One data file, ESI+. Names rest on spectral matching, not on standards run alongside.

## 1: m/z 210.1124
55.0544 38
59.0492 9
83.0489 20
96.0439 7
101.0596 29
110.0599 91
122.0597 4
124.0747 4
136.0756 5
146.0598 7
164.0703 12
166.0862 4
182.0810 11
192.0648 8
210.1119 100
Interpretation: Composition C11H16NO3+; not identified further. RT = 1.3 min.
Candidates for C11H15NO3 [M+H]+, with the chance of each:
- 5-(4-methyl-2-oxo-1-pyridinyl)pentanoic acid, Cc1ccn(CCCCC(=O)O)c(=O)c1: 0.06
- 5-(3-methyl-2-oxo-1-pyridinyl)pentanoic acid, Cc1cccn(CCCCC(=O)O)c1=O: 0.04
- something else: 0.90

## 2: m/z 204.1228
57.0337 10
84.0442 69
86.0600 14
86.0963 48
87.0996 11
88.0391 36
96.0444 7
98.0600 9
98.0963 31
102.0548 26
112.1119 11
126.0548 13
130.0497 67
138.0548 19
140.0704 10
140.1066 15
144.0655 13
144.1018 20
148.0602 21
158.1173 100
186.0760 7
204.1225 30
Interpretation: Composition C9H18NO4+; not identified further. RT = 1.2 min

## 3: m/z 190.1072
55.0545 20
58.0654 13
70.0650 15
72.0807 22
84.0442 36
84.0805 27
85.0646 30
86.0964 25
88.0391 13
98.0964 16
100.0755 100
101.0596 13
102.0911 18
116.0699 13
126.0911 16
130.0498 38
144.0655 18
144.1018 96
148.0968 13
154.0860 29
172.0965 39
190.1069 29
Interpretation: Assigned ions: 144.1018 C7H14NO2+, 100.0755 C5H10NO+. Composition C8H16NO4+; not identified further. RT = 1.3 min

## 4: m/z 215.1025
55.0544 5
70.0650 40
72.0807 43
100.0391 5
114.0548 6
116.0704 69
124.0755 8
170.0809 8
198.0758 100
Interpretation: Likely formula C9H14N2O4 ([M+H]+, ion C9H15N2O4+). Likely class: Carboxylic acids and derivatives. RT = 1.4 min.
Candidates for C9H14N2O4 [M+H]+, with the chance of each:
- NC(=O)CCC(=O)N1CCCC1C(=O)O (in silico): 0.18
- something else: 0.82

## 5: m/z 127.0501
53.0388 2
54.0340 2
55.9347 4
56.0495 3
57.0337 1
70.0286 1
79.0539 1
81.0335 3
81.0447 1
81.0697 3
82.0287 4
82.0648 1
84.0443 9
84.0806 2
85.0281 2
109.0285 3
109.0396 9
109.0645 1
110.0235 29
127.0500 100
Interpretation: Formula C5H6N2O2, ion [M+H]+. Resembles Thymine (c1(O)ncc(C)c(O)n1) but not peak for peak; possibly an isomer. Compound class: Organoheterocyclic compounds / Diazines. RT = 1.3 min

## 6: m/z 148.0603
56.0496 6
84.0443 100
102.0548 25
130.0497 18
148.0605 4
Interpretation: Main product ions: 102.0548 C4H8NO2+, 84.0443 C4H6NO+. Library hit: glutamic acid; C5H9NO4; [M+H]+; NC(CCC(=O)O)C(=O)O. Belongs to Organic acids and derivatives > Carboxylic acids and derivatives. Co-elutes with scan 2, which gives this ion as a fragment: possibly formed in the source. RT = 1.3 min

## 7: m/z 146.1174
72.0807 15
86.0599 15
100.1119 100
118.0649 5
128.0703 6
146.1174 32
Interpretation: Composition C7H16NO2+; not identified further. Likely class: Carboxylic acids and derivatives. RT = 1.3 min

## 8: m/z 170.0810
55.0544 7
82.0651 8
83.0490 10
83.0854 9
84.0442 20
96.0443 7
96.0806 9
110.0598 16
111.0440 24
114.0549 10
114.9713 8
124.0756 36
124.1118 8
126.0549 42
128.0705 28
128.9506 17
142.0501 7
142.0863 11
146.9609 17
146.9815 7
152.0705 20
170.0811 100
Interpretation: Composition C8H12NO3+; not identified further. Possibly formed in the source. RT = 1.3 min

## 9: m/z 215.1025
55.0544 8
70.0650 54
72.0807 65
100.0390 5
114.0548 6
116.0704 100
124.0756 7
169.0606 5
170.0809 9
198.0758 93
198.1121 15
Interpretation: Likely formula C9H14N2O4 ([M+H]+, ion C9H15N2O4+). Likely class: Carboxylic acids and derivatives. RT = 1.3 min.
Candidates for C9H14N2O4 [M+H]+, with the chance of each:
- NC(=O)CCC(=O)N1CCCC1C(=O)O (in silico): 0.18
- something else: 0.82

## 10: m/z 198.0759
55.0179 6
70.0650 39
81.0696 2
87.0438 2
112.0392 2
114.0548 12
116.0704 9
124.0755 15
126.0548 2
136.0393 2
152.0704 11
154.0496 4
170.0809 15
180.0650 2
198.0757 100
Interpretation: Composition C9H12NO4+; not identified further. Likely class: Carboxylic acids and derivatives. RT = 1.3 min

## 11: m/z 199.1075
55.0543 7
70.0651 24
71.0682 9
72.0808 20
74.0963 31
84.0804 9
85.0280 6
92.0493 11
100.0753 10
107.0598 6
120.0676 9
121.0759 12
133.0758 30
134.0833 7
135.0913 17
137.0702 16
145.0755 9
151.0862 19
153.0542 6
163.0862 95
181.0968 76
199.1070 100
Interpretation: Likely formula C9H14N2O3 ([M+H]+, ion C9H15N2O3+). RT = 1.2 min.
Candidates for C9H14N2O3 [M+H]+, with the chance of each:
- 2-Methyl-3-(2',3',4'-trihydroxybutyl)pyrazine, Cc1nccnc1CC(O)C(O)CO: 0.19
- OCCc1cnc(CCO)c(CO)n1 (in silico): 0.04
- 4-(6-methylpyrazin-2-yl)butane-1,2,3-triol, Cc1cncc(CC(O)C(O)CO)n1: 0.03
- something else: 0.74

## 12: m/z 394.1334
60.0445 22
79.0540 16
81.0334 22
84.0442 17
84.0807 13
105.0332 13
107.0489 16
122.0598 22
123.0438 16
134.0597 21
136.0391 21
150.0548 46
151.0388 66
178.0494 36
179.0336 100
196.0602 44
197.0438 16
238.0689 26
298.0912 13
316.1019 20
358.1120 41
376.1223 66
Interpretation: Fragments: 376.1223 C15H22NO10+, 179.0336 C9H7O4+, 151.0388 C8H7O3+. Composition C15H24NO11+; not identified further. RT = 1.3 min

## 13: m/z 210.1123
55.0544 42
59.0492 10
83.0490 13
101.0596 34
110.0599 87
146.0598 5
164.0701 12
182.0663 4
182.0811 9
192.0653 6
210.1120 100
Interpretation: Composition C11H16NO3+; not identified further. RT = 1.3 min.
Candidates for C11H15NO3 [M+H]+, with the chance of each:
- 5-(4-methyl-2-oxo-1-pyridinyl)pentanoic acid, Cc1ccn(CCCCC(=O)O)c(=O)c1: 0.06
- 5-(3-methyl-2-oxo-1-pyridinyl)pentanoic acid, Cc1cccn(CCCCC(=O)O)c1=O: 0.04
- something else: 0.90

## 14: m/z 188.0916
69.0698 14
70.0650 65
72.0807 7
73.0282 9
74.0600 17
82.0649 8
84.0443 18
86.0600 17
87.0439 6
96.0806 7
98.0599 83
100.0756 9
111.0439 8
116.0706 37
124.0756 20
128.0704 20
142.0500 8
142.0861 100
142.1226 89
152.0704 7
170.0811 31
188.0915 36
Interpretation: Composition C8H14NO4+; not identified further. Likely class: Carboxylic acids and derivatives. RT = 1.3 min

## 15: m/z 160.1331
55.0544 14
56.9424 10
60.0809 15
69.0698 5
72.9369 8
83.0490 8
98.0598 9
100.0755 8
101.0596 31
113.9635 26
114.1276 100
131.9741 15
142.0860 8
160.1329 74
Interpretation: Peaks explained: 114.1276 C7H16N+, 101.0596 C5H9O2+, 98.0598 C5H8NO+, 83.0490 C5H7O+, 60.0809 C3H10N+, 55.0544 C4H7+. Composition C8H18NO2+; not identified further. RT = 1.3 min

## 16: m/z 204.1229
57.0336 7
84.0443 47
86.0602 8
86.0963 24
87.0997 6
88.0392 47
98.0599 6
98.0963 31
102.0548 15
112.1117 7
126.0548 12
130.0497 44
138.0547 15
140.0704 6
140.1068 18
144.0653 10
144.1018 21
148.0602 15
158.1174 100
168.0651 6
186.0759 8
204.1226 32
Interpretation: Composition C9H18NO4+; not identified further. Likely class: Carboxylic acids and derivatives. RT = 1.3 min

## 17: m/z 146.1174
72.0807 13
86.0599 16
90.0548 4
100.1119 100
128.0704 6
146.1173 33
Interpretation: Composition C7H16NO2+; not identified further. Likely class: Carboxylic acids and derivatives. RT = 1.2 min

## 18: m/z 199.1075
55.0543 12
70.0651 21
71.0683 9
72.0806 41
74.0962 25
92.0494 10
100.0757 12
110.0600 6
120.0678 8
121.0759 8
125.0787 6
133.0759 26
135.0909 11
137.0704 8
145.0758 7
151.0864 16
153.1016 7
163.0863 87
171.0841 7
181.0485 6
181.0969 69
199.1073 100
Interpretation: Fragment formulas: 181.0969 C9H13N2O2+, 163.0863 C9H11N2O+, 133.0759 C8H9N2+, 74.0962 C4H12N+, 72.0806 C4H10N+, 70.0651 C4H8N+. Likely formula C9H14N2O3 ([M+H]+, ion C9H15N2O3+). RT = 1.3 min.
Candidates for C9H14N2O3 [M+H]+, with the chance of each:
- 2-Methyl-3-(2',3',4'-trihydroxybutyl)pyrazine, Cc1nccnc1CC(O)C(O)CO: 0.19
- OCCc1cnc(CCO)c(CO)n1 (in silico): 0.04
- 4-(6-methylpyrazin-2-yl)butane-1,2,3-triol, Cc1cncc(CC(O)C(O)CO)n1: 0.03
- something else: 0.74

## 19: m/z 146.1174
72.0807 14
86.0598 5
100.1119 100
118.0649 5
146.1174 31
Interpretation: Composition C7H16NO2+; not identified further. Likely class: Carboxylic acids and derivatives. RT = 1.3 min

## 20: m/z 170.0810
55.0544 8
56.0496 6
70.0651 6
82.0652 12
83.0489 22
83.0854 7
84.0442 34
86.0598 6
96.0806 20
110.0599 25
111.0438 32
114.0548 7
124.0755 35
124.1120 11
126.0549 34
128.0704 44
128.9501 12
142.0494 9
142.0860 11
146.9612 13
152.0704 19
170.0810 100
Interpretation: Composition C8H12NO3+; not identified further. Possibly formed in the source. RT = 1.2 min

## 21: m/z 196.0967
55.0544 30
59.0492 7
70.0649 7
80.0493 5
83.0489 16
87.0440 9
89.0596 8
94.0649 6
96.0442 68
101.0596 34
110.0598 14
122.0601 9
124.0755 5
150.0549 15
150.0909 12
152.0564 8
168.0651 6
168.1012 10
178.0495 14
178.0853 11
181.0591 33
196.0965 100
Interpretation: Peaks explained: 101.0596 C5H9O2+, 96.0442 C5H6NO+. Composition C10H14NO3+; not identified further. RT = 1.2 min

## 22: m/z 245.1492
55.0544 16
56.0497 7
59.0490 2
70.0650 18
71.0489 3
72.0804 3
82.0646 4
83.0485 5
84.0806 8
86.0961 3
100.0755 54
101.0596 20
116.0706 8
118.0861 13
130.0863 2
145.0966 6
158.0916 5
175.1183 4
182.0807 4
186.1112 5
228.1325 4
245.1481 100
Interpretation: Composition C11H21N2O4+; not identified further. RT = 1.3 min

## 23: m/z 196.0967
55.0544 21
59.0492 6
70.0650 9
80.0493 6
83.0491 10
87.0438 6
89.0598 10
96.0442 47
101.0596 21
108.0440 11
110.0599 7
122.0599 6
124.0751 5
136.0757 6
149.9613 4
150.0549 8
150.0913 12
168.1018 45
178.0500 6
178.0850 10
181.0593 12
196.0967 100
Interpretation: Likely formula C10H13NO3 ([M+H]+, ion C10H14NO3+). RT = 1.3 min.
Candidates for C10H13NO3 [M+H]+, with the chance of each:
- 5-(2-formylpyrrol-1-yl)pentanoic acid, O=Cc1cccn1CCCCC(=O)O (in silico): 0.14
- 4-(2-formylpyrrol-1-yl)-2-methylbutanoic acid, CC(CCn1cccc1C=O)C(=O)O (in silico): 0.03
- something else: 0.83

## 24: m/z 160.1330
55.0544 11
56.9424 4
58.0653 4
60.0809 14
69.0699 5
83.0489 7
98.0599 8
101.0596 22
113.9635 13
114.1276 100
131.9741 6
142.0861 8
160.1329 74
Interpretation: Composition C8H18NO2+; not identified further. RT = 1.2 min

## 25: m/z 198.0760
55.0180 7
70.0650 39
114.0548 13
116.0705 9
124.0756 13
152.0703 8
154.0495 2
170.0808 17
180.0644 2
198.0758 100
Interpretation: Fragments: 170.0808 C8H12NO3+, 124.0756 C7H10NO+, 70.0650 C4H8N+. Composition C9H12NO4+; not identified further. Likely class: Carboxylic acids and derivatives. RT = 1.3 min

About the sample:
Organism or sample type: Mus musculus
Instrument: Q Exactive
Study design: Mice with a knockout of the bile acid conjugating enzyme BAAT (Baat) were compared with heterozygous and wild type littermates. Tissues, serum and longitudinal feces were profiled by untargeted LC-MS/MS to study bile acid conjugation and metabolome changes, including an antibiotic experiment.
Extract: 70% methanol
Genotype: wild type
Material: feces
Project: BAAT knockout mouse metabolome
Tags: Mouse, bile acid, BAAT
